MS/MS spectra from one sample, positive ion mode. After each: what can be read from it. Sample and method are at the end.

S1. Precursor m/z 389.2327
{93.070  96 (C7H9+); 107.086  125 (C8H11+); 109.101  87 (C8H13+); 121.101  92 (C9H13+); 133.101  97 (C10H13+); 135.080  95 (C9H11O+); 187.112  999 (C13H15O+); 269.190  87 (C19H25O+); 371.225  89; 389.232  199 (C23H33O5+ precursor)}
Call: The ion is C23H33O5+. Class: Prenol lipids. Confidence 1.00. RT = 573 s

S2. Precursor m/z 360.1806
{81.070  495 (C6H9+); 95.086  858 (C7H11+); 107.086  398 (C8H11+); 109.101  680 (C8H13+); 121.101  441 (C9H13+); 145.101  392 (C11H13+); 187.148  999 (C14H19+); 205.159  460 (C14H21O+); 223.169  926 (C14H23O2+); 283.193  675}
Call: The ion is C20H26NO5+. Confidence 0.91. RT = 592 s

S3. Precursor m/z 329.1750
{95.049  321 (C6H7O+); 95.086  286 (C7H11+); 107.086  413 (C8H11+); 133.101  412 (C10H13+); 241.122  954 (C16H17O2+); 255.114  279; 269.154  420 (C18H21O2+); 297.123  399; 311.164  927 (C20H23O3+); 329.174  999 (C20H25O4+ precursor)}
Call: The ion is C20H25O4+. Confidence 1.00. RT = 590 s

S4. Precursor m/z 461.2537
{93.070  581 (C7H9+); 107.086  999 (C8H11+); 109.101  511 (C8H13+); 119.086  576 (C9H11+); 121.101  543 (C9H13+); 133.101  456 (C10H13+); 135.081  496 (C9H11O+); 145.101  442 (C11H13+); 149.096  623 (C10H13O+); 461.253  546 (C26H37O7+ precursor)}
Call: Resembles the [M+H]+ spectrum of Atranone B (COC1=C(C(C)C)C2CC=C(C)C3OC(C)(O)C4C(=O)OC(=C(C)CCC2(C)OC1=O)C34, m/z 447.2377); the precursor differs by +CH2. So [M+H]+ of C26H36O7. The scaffold is a hypothesis. RT = 585 s

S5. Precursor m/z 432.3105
{109.101  231 (C8H13+); 119.086  288 (C9H11+); 133.101  125 (C10H13+); 135.117  146 (C10H15+); 147.080  180 (C10H11O+); 151.112  141 (C10H15O+); 179.143  203 (C12H19O+); 396.291  170 (C26H38NO2+); 414.300  999 (C26H40NO3+); 432.311  667 (C26H42NO4+ precursor)}
Call: The ion is C26H42NO4+. Confidence 1.00. RT = 662 s

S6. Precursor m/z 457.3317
{81.070  470 (C6H9+); 93.070  475 (C7H9+); 95.086  756 (C7H11+); 107.086  875 (C8H11+); 109.101  643 (C8H13+); 121.101  552 (C9H13+); 133.101  579 (C10H13+); 145.101  503 (C11H13+); 439.323  775; 457.331  999 (C29H45O4+ precursor)}
Call: The ion is C29H45O4+. Confidence 1.00. RT = 577 s

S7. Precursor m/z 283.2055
{107.086  141 (C8H11+); 114.961  250; 133.101  167 (C10H13+); 171.024  153; 171.117  107 (C13H15+); 223.148  125 (C17H19+); 240.188  115 (C18H24+•); 241.159  229 (C17H21O+); 241.195  386 (C18H25+); 283.206  999 (C20H27O+ precursor)}
Call: The ion is C20H27O+. Confidence 1.00. RT = 626 s

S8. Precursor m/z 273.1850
{99.044  999 (C5H7O2+); 119.086  80 (C9H11+); 133.102  83 (C10H13+); 145.101  97 (C11H13+); 171.117  105 (C13H15+); 199.112  107 (C14H15O+); 213.128  119 (C15H17O+); 241.122  82; 255.175  118 (C18H23O+); 273.185  771 (C18H25O2+ precursor)}
Call: The ion is C18H25O2+. Confidence 1.00. RT = 612 s

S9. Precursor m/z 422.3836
{89.060  494; 107.070  40; 109.101  25; 133.086  304; 151.097  60 (C6H15O4+); 177.112  76; 195.123  999 (C8H19O5+); 255.232  60; 377.327  35; 422.384  61 (C23H52NO5+ precursor)}
Call: Ion C23H52NO5+, likely [M+NH4]+ of C23H48O5; structure open. Confidence 0.92. RT = 653 s.
Chance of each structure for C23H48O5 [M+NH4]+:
2-[2-[2-(2-pentadecoxyethoxy)ethoxy]ethoxy]ethanol, CCCCCCCCCCCCCCCOCCOCCOCCOCCO (0.48)
something else (0.52)

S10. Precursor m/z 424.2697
{81.070  96 (C6H9+); 85.029  106 (C4H5O2+); 89.060  529; 95.086  95 (C7H11+); 107.086  104 (C8H11+); 119.086  101 (C9H11+); 133.086  298; 195.123  999 (C8H19O5+); 295.206  207 (C21H27O+); 357.207  199 (C22H29O4+)}
Call: Ion C23H38NO6+, likely [M+NH4]+ of C23H34O6; structure open. Confidence 0.96. RT = 589 s.
Chance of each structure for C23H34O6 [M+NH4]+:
COC1=CC(C)C2CC3OC(=O)CC4C(C)C(OC)C(OC)C(C2(C)C1=O)C34C (0.08)
COC1=CC(C)C2CC3OC(OC)CC4C(C)C5OCOC5C(C2(C)C1=O)C34C (in silico) (0.08)
C=C1C(=O)CC2OC(=O)C(=C(O)C2CC)CCC2(C)CC(C)C(O2)C(C)C1OC (0.08)
sarcotin N, COC(=O)C(O)CC(C)=CCCC(C)C=CC=C(C)CCCC1=CC(=O)OC1O (0.05)
something else (0.71)

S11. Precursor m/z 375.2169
{81.070  447 (C6H9+); 95.086  502 (C7H11+); 107.086  791 (C8H11+); 109.101  479 (C8H13+); 119.086  533 (C9H11+); 133.101  494 (C10H13+); 145.101  483 (C11H13+); 149.096  507 (C10H13O+); 343.157  440; 375.217  999 (C22H31O5+ precursor)}
Call: The ion is C22H31O5+. Confidence 1.00. RT = 567 s

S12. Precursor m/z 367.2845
{85.101  999 (C6H13+); 107.086  164 (C8H11+); 119.086  212 (C9H11+); 133.101  168 (C10H13+); 173.133  161 (C13H17+); 175.148  196 (C13H19+); 187.148  190 (C14H19+); 301.253  298 (C21H33O+); 313.253  179 (C22H33O+); 331.263  230 (C22H35O2+)}
Call: The ion is C22H39O4+. Confidence 1.00. RT = 605 s

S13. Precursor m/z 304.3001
{91.054  440 (C7H7+); 212.237  265 (C14H30N+); 304.300  999 (C21H38N+ precursor)}
Call: The ion is C21H38N+. Class: Benzene and substituted derivatives. Confidence 1.00. RT = 581 s

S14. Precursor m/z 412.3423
{85.101  999 (C6H13+); 107.086  412 (C8H11+); 109.101  447 (C8H13+); 119.086  392 (C9H11+); 133.101  367 (C10H13+); 159.117  311 (C12H15+); 301.253  585 (C21H33O+); 313.252  473 (C22H33O+); 331.263  867 (C22H35O2+); 349.273  734 (C22H37O3+)}
Call: The ion is C24H46NO4+. Confidence 0.91. RT = 606 s

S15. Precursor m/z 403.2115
{93.070  328 (C7H9+); 95.086  350 (C7H11+); 107.086  543 (C8H11+); 109.065  348 (C7H9O+); 119.086  399 (C9H11+); 121.065  371 (C8H9O+); 133.101  409 (C10H13+); 135.080  442 (C9H11O+); 147.081  480 (C10H11O+); 403.212  999 (C23H31O6+ precursor)}
Call: The ion is C23H31O6+. Confidence 1.00. RT = 566 s

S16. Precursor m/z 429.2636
{95.086  84 (C7H11+); 105.070  81 (C8H9+); 133.101  114 (C10H13+); 333.221  96 (C24H29O+); 361.216  103 (C25H29O2+); 379.227  249 (C25H31O3+); 393.242  100 (C26H33O3+); 397.235  125; 411.253  515 (C26H35O4+); 429.263  999 (C26H37O5+ precursor)}
Call: The ion is C26H37O5+. Confidence 0.99. RT = 646 s

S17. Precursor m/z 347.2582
{85.101  999 (C6H13+); 95.086  451 (C7H11+); 107.086  627 (C8H11+); 119.086  523 (C9H11+); 133.101  476 (C10H13+); 145.101  440 (C11H13+); 159.117  414 (C12H15+); 173.133  727 (C13H17+); 266.126  721; 315.196  554}
Call: The ion is C22H35O3+. Confidence 1.00. RT = 617 s

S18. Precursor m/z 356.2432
{81.070  155 (C6H9+); 95.086  186 (C7H11+); 109.101  126 (C8H13+); 118.050  190 (C4H8NO3+); 196.206  105 (C13H26N+); 279.196  999 (C17H27O3+); 296.222  288 (C17H30NO3+); 307.191  173 (C18H27O4+); 338.233  159 (C19H32NO4+); 356.247  204 (C19H34NO5+ precursor)}
Call: The ion is C19H34NO5+. Confidence 1.00. RT = 609 s

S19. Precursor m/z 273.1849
{85.029  412 (C4H5O2+); 105.070  567 (C8H9+); 119.086  335 (C9H11+); 125.060  366 (C7H9O2+); 133.101  361 (C10H13+); 135.117  291 (C10H15+); 151.076  322 (C9H11O2+); 175.148  475 (C13H19+); 189.164  184 (C14H21+); 273.185  999 (C18H25O2+ precursor)}
Call: The ion is C18H25O2+. Confidence 0.99. RT = 647 s

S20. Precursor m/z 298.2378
{81.070  312 (C6H9+); 95.086  315 (C7H11+); 109.101  346 (C8H13+); 123.117  258 (C9H15+); 196.206  999 (C13H26N+); 221.190  232 (C15H25O+); 238.217  861 (C15H28NO+); 256.227  793 (C15H30NO2+); 280.227  738 (C17H30NO2+); 298.238  981 (C17H32NO3+ precursor)}
Call: The ion is C17H32NO3+. Confidence 1.00. RT = 600 s

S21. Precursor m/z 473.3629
{81.070  124 (C6H9+); 93.070  105 (C7H9+); 95.086  142 (C7H11+); 107.086  196 (C8H11+); 109.101  161 (C8H13+); 119.086  119 (C9H11+); 121.101  105 (C9H13+); 133.101  113 (C10H13+); 277.181  197; 473.363  999 (C30H49O4+ precursor)}
Call: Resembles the [M+H]+ spectrum of Oleanolic acid (CC1(C)CCC2(C(=O)O)CCC3(C)C(=CCC4C5(C)CCC(O)C(C)(C)C5CCC43C)C2C1, m/z 457.3676); the precursor differs by +O. That gives C30H48O4 ([M+H]+). Treat the relationship as a lead only. RT = 610 s

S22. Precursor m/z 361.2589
{81.070  378 (C6H9+); 87.044  862 (C4H7O2+); 95.086  545 (C7H11+); 107.086  560 (C8H11+); 109.101  697 (C8H13+); 133.101  466 (C10H13+); 151.112  429 (C10H15O+); 189.164  999 (C14H21+); 207.175  638; 329.175  371}
Call: Ion C19H37O6+, likely [M+H]+ of C19H36O6; structure open. Confidence 0.98. RT = 574 s

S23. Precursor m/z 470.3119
{95.086  858 (C7H11+); 107.086  590 (C8H11+); 109.101  999 (C8H13+); 137.096  714 (C9H13O+); 177.091  576 (C11H13O2+); 183.102  947 (C10H15O3+); 209.117  744 (C12H17O3+); 227.127  767; 399.255  614 (C25H35O4+); 417.266  792}
Call: Ion C25H44NO7+, likely [M+NH4]+ of C25H40O7; structure open. Confidence 0.90. RT = 583 s

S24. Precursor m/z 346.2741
{107.086  301 (C8H11+); 109.101  191 (C8H13+); 133.101  117 (C10H13+); 149.096  148 (C10H13O+); 151.112  514 (C10H15O+); 171.117  92 (C13H15+); 241.195  783 (C18H25+); 259.206  286 (C18H27O+); 283.206  999 (C20H27O+); 301.216  469 (C20H29O2+)}
Call: The ion is C22H36NO2+. Confidence 0.92. RT = 626 s

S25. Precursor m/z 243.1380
{95.049  656 (C6H7O+); 119.086  410 (C9H11+); 159.081  231 (C11H11O+); 159.117  97 (C12H15+); 161.096  105 (C11H13O+); 183.117  78 (C14H15+); 185.096  95 (C13H13O+); 200.120  113 (C14H16O+•); 201.128  919 (C14H17O+); 243.138  999 (C16H19O2+ precursor)}
Call: The ion is C16H19O2+. Confidence 1.00. RT = 623 s

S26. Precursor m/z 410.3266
{81.070  61 (C6H9+); 83.086  71 (C6H11+); 85.101  124 (C6H13+); 89.060  93; 95.086  83 (C7H11+); 109.101  55 (C8H13+); 173.133  157 (C13H17+); 309.279  999 (C20H37O2+); 329.247  140 (C22H33O2+); 347.258  98 (C22H35O3+)}
Call: Best ion formula, uncertain: C24H44NO4+. Confidence 0.84. RT = 615 s

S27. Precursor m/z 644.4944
{87.044  80 (C4H7O2+); 89.060  999 (C4H9O2+); 107.085  24; 131.071  34; 133.086  758 (C6H13O3+); 177.112  175 (C8H17O4+); 221.139  29; 283.176  24; 415.254  22; 459.280  186 (C20H43O11+)}
Call: Ion C32H70NO11+, likely [M+NH4]+ of C32H66O11; structure open. Class: Organooxygen compounds. Confidence 0.90. RT = 625 s.
Chance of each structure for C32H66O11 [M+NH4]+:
CCCCCCCCCCCCOCCOCCOCCOCCOCCOCCOCCOCCOCCOCCO (0.37)
CC(C)CC(C)CC(CC(C)C)OCCOCCOCCOCCOCCOCCOCCOCCOCCOCCO (0.06)
CCCCCCCCCCC(C)OCCOCCOCCOCCOCCOCCOCCOCCOCCOCCO (in silico) (0.04)
something else (0.53)

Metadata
Source given for the study: Ocean Environmental Samples
Acquired on: Q Exactive
Method: Q Exactive
Study: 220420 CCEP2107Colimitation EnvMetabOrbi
